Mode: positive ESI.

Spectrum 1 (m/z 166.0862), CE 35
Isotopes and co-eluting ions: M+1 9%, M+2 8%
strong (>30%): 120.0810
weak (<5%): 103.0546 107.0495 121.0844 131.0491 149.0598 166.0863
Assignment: Neutral losses: H3N (ammonia) to 149.0598, CH2O2 (formic acid (or H2O + CO)) to 120.0810. Marker ions: 120.0810 phenylalanine immonium. Level 2: Phenylalanine | C9H11NO2 | [M+H]+ | NC(Cc1ccccc1)C(=O)O. Compound class: Organic acids and derivatives / Carboxylic acids and derivatives. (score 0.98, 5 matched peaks). It comes off at 205 s.

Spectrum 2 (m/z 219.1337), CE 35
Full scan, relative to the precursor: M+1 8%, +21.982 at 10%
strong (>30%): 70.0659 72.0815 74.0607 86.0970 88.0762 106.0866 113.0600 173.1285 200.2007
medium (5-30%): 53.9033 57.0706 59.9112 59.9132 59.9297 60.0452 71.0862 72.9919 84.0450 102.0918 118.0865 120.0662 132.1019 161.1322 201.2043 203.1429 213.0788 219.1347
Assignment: Likely formula C9H18N2O4 ([M+H]+, ion C9H19N2O4+). Class: Carboxylic acids and derivatives. It comes off at 208 s.

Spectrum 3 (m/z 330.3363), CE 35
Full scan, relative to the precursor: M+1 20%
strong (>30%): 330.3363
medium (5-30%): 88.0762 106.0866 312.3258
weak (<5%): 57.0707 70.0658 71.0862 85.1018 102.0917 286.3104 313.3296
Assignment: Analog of Lauryldiethanolamine (CCCCCCCCCCCCN(CCO)CCO); mass difference +56.0626, +C4H8. (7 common, 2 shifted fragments) Formula C20H43NO2, [M+H]+. Reads as C4H8 more (longer chain). The formula is firmer than the structure. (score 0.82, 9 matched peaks). It comes off at 205 s.

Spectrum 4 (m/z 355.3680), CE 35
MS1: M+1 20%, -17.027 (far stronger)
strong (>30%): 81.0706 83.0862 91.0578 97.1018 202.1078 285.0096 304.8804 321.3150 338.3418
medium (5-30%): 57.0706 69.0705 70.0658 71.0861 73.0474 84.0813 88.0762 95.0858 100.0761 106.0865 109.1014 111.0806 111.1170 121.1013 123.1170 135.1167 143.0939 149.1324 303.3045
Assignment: Composition C22H47N2O+; not identified further. It comes off at 202 s.

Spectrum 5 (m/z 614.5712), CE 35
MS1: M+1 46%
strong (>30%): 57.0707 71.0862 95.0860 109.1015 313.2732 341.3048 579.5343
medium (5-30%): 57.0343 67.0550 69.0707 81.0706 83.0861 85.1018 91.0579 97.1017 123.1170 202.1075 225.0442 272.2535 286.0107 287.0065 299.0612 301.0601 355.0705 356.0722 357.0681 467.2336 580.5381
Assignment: Fragments: 579.5343 C37H71O4+, 341.3048 C21H41O3+, 109.1015 C8H13+, 95.0860 C7H11+, 71.0862 C5H11+, 57.0707 C4H9+. Head-group and chain ions give diacylglycerol: DG 16:0_18:0, C37H72O5, [M+NH4]+. Branching and the place of the chain on the backbone are not determined. It comes off at 205 s.

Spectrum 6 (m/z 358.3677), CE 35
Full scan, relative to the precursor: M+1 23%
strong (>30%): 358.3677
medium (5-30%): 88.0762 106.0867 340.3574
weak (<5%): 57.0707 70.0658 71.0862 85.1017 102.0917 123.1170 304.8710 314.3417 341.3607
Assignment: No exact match. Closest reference: Lauryldiethanolamine, CCCCCCCCCCCCN(CCO)CCO ([M+H]+ 274.2741), shifted by +84.0939 (+C6H12). (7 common, 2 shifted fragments) So [M+H]+ of C22H47NO2. Probably C6H12 more (longer chain); the site is not known. The formula is firmer than the structure. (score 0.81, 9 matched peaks). It comes off at 206 s.

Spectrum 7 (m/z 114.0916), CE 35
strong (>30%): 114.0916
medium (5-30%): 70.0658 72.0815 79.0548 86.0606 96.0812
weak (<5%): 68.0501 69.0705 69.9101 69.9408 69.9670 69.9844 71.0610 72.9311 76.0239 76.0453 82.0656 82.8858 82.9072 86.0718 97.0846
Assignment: Composition C6H12NO+; not identified further. It comes off at 206 s.

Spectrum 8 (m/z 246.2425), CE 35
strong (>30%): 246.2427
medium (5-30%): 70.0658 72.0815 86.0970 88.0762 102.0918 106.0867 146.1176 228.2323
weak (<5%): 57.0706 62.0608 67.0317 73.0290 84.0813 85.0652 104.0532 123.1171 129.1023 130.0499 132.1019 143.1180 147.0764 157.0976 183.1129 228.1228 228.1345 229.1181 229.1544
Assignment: Assigned ions: 228.2323 C14H30NO+, 123.1171 C9H15+, 85.0652 C5H9O+, 73.0290 C3H5O2+, 57.0706 C4H9+. Composition C14H32NO2+; not identified further. It comes off at 202 s.

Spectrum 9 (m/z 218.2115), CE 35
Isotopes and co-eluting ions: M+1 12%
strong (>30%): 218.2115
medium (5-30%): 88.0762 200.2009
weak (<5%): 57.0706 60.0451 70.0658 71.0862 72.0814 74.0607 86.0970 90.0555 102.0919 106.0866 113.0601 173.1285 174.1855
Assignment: Fragments: 200.2009 C12H26NO+, 106.0866 C4H12NO2+, 88.0762 C4H10NO+, 86.0970 C5H12N+, 72.0814 C4H10N+, 70.0658 C4H8N+. Likely formula C12H27NO2 ([M+H]+, ion C12H28NO2+). It comes off at 206 s.
Ranked candidates: 2-[2-hydroxyethyl(octyl)amino]ethanol, CCCCCCCCN(CCO)CCO as [M+H]+ (11%); Dodecanoic acid, CCCCCCCCCCCC(=O)O as [M+NH4]+ (5%); none of these (84%)

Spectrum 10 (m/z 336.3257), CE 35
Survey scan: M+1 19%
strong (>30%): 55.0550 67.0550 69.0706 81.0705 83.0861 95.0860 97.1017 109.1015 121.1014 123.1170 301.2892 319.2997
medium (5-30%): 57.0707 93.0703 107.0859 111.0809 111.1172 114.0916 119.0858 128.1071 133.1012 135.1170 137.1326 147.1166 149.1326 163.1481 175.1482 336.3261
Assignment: Peaks explained: 319.2997 C22H39O+, 95.0860 C7H11+, 83.0861 C6H11+, 81.0705 C6H9+. Likely formula C22H41NO ([M+H]+, ion C22H42NO+). It comes off at 208 s.

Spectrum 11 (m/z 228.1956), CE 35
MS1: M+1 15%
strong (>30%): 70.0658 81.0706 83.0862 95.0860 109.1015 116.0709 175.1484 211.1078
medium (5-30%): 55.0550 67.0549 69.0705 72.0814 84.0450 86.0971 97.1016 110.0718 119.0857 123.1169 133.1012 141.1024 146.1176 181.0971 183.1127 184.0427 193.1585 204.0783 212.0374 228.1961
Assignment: Composition C13H26NO2+; not identified further. It comes off at 203 s.

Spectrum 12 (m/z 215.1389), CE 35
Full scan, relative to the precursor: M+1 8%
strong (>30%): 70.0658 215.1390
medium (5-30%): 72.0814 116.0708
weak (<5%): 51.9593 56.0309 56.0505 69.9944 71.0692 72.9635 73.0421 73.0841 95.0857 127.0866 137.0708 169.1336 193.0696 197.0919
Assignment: Fragment formulas: 169.1336 C9H17N2O+, 116.0708 C5H10NO2+, 72.0814 C4H10N+, 70.0658 C4H8N+. Level 3: C10H18N2O3 | [M+H]+ | H-Pro-Val-OH or isomer | CC(C)C(NC(=O)C1CCCN1)C(=O)O. (Carboxylic acids and derivatives). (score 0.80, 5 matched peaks). It comes off at 208 s.

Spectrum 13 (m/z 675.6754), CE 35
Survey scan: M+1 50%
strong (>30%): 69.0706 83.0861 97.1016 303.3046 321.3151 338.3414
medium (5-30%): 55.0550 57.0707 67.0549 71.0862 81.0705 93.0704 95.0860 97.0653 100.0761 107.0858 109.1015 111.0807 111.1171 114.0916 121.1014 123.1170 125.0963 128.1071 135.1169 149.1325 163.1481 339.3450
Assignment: Composition C44H87N2O2+; not identified further. Class: Fatty Acyls. It comes off at 205 s.

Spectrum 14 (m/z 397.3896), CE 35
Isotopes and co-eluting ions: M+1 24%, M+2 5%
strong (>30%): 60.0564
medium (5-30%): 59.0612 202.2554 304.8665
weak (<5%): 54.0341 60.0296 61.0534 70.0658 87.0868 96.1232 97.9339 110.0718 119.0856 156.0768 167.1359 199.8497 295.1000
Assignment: Unknown. It comes off at 209 s.

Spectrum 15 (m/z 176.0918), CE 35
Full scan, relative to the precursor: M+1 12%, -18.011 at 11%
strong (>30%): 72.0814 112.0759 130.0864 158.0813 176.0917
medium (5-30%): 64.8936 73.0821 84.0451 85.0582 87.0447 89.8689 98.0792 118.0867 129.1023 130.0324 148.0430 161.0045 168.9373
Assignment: No annotation. It comes off at 206 s.

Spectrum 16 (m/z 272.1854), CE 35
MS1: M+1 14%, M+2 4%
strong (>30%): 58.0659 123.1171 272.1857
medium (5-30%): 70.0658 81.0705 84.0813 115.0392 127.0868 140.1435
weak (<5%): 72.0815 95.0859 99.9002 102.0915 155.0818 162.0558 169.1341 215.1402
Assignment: Fragment formulas: 140.1435 C9H18N+, 123.1171 C9H15+, 81.0705 C6H9+, 58.0659 C3H8N+. Likely formula C14H25NO4 ([M+H]+, ion C14H26NO4+). Class: Fatty Acyls. It comes off at 205 s.
Ranked candidates for C14H25NO4 [M+H]+: COC(=O)CCC(=O)OC1CC(C)(C)NC(C)(C)C1 (25%); CC1(C)CC(OC(=O)CCCC(=O)O)CC(C)(C)N1 (23%); CC(CC(=O)OC1CC(C)(C)NC(C)(C)C1)C(=O)O (4%); none of these (48%)

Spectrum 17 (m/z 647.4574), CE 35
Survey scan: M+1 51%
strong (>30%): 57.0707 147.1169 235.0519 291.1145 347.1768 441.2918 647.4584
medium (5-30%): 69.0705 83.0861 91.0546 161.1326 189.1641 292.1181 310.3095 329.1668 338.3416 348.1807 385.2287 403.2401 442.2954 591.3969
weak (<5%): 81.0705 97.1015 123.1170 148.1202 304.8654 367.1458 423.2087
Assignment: Likely formula C42H63O3P ([M+H]+, ion C42H64O3P+). Class: Benzene and substituted derivatives. It comes off at 202 s.
Ranked candidates for C42H63O3P [M+H]+: Irgafos 168, CC(C)(C)c1ccc(OP(Oc2ccc(C(C)(C)C)cc2C(C)(C)C)Oc2ccc(C(C)(C)C)cc2C(C)(C)C)c(C(C)(C)C)c1 (30%); tris(3,5-ditert-butylphenyl) phosphite, CC(C)(C)c1cc(OP(Oc2cc(C(C)(C)C)cc(C(C)(C)C)c2)Oc2cc(C(C)(C)C)cc(C(C)(C)C)c2)cc(C(C)(C)C)c1 (7%); none of these (63%)

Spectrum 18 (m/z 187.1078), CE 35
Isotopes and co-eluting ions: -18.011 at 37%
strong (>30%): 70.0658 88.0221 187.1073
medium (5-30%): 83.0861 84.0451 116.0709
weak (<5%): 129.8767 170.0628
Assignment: Composition C8H15N2O3+; not identified further. Class: Carboxylic acids and derivatives. May be an in-source fragment. It comes off at 206 s.

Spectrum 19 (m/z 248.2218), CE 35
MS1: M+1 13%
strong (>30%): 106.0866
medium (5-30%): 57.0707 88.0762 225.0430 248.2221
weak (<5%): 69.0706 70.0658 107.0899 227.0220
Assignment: Main product ions: 106.0866 C4H12NO2+, 88.0762 C4H10NO+, 57.0707 C4H9+. Composition C13H30NO3+; not identified further. Class: Organonitrogen compounds. It comes off at 205 s.

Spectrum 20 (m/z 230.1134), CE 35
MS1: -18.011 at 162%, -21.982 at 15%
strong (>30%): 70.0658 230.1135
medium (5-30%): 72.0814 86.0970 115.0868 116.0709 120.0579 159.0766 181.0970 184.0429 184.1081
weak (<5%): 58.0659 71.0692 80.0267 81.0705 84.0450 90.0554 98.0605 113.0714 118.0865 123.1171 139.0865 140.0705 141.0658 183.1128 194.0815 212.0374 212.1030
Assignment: Peaks explained: 184.1081 C8H14N3O2+, 116.0709 C5H10NO2+, 86.0970 C5H12N+, 70.0658 C4H8N+. Likely formula C9H15N3O4 ([M+H]+, ion C9H16N3O4+). It comes off at 202 s.

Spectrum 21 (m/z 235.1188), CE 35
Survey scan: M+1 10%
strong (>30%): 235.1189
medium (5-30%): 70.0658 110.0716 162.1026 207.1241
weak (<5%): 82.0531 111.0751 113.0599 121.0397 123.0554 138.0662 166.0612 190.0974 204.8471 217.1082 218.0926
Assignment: [M+H]+, C11H14N4O2, O=C1NC(Cc2cnc[nH]2)C(=O)N2CCCC12, Cyclo(his-pro) [level 2]. (Organic acids and derivatives / Carboxylic acids and derivatives). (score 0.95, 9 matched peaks). It comes off at 209 s.

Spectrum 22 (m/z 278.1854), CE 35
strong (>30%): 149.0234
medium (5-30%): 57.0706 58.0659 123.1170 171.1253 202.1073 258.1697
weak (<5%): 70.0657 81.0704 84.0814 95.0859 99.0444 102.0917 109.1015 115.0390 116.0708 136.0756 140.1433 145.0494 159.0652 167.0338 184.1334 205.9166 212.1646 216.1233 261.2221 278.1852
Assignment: Unassigned. It comes off at 202 s.

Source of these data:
Sample origin: Bacteroides fragilis
Acquired on: Thermo Q-Exactive HF
Preparation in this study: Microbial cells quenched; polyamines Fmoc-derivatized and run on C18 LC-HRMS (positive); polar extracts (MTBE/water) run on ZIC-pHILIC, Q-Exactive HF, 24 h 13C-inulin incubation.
Strain: ATCC 25285
Method: HILIC-HRMS
Material: microbial cells
Time: 24 h
Treatment: 13C-labelled inulin tracer
Dataset: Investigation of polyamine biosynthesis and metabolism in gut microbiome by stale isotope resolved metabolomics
